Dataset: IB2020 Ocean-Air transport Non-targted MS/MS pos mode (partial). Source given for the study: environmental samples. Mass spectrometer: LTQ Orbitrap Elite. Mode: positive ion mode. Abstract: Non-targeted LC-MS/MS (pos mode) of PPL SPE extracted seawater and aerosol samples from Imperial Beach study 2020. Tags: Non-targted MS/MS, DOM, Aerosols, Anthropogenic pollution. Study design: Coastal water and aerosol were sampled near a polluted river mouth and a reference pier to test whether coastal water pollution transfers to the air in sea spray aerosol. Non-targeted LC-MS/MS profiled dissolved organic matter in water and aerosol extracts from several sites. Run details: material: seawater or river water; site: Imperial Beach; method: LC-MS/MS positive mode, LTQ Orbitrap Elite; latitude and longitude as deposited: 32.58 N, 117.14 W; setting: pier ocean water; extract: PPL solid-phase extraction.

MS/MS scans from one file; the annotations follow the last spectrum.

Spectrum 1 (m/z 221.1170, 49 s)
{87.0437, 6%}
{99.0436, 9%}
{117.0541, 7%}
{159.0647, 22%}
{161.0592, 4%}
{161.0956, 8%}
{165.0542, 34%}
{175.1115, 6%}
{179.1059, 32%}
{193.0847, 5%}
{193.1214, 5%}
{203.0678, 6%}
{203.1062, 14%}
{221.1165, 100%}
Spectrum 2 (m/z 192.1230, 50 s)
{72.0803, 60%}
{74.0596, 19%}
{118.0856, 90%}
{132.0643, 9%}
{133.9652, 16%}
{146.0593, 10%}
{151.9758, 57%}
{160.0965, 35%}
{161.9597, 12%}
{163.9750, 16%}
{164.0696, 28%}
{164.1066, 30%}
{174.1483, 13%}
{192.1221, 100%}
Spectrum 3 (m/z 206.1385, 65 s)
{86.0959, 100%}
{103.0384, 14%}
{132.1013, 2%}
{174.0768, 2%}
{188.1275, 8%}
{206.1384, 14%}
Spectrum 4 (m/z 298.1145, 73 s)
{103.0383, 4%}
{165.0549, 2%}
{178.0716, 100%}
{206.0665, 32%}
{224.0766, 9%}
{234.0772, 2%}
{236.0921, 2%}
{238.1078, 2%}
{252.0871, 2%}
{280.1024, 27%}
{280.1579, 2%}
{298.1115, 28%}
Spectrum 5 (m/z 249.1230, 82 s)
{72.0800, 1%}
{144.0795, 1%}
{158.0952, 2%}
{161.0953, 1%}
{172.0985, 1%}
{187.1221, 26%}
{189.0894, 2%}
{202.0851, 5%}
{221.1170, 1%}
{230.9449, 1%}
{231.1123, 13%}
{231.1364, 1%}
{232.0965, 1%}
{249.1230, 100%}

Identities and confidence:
1 (221.1170): Ion formula C13H17O3+; adduct and structure open.
Peaks: m/z 87.0437 C4H7O2+; m/z 99.0436 C5H7O2+; m/z 117.0541 C5H9O3+; m/z 161.0592 C10H9O2+ (C3H8O lost); m/z 161.0956 C11H13O+ (C2H4O2 lost); m/z 165.0542 C9H9O3+ (C4H8 lost); m/z 175.1115 C12H15O+ (CH2O2 lost); m/z 179.1059 C11H15O2+ (C2H2O lost); m/z 193.0847 C11H13O3+ (C2H4 lost); m/z 193.1214 C12H17O2+ (CO lost); m/z 203.1062 C13H15O2+ (H2O lost); m/z 221.1165 precursor
2 (192.1230): Ion formula C8H18NO4+; adduct and structure open.
Possible structures for C8H17NO4 [M+H]+ (probability): CC(C)C(NC(C)C(O)O)C(=O)O (0.39); CCCC(NC(C)C(O)O)C(=O)O (in silico) (0.03); something else (0.58)
Peaks: m/z 72.0803 C4H10N+; m/z 74.0596 C3H8NO+; m/z 118.0856 C5H12NO2+ (C3H6O2 lost); m/z 132.0643 C5H10NO3+ (C3H8O lost); m/z 160.0965 C7H14NO3+ (CH4O lost); m/z 192.1221 precursor
3 (206.1385): Ion formula C9H20NO4+; adduct and structure open. Class: Carboxylic acids and derivatives.
Peaks: m/z 86.0959 C5H12N+; m/z 103.0384 C4H7O3+; m/z 188.1275 C9H18NO3+ (H2O lost); m/z 206.1384 precursor
4 (298.1145): Ion formula C11H16N5O5+; adduct and structure open.
Peaks: m/z 178.0716 C7H8N5O+; m/z 206.0665 C8H8N5O2+ (C3H8O3 lost); m/z 224.0766 C8H10N5O3+ (C3H6O2 lost); m/z 280.1024 C11H14N5O4+ (H2O lost); m/z 298.1115 precursor
5 (249.1230): Ion formula C13H17N2O3+; adduct and structure open.
Peaks: m/z 158.0952 C11H12N+ (C2H5NO3 lost); m/z 187.1221 C12H15N2+ (CH2O3 lost); m/z 189.0894 C12H13O2+ (CH4N2O lost); m/z 202.0851 C12H12NO2+ (CH5NO lost); m/z 231.1123 C13H15N2O2+ (H2O lost); m/z 249.1230 precursor
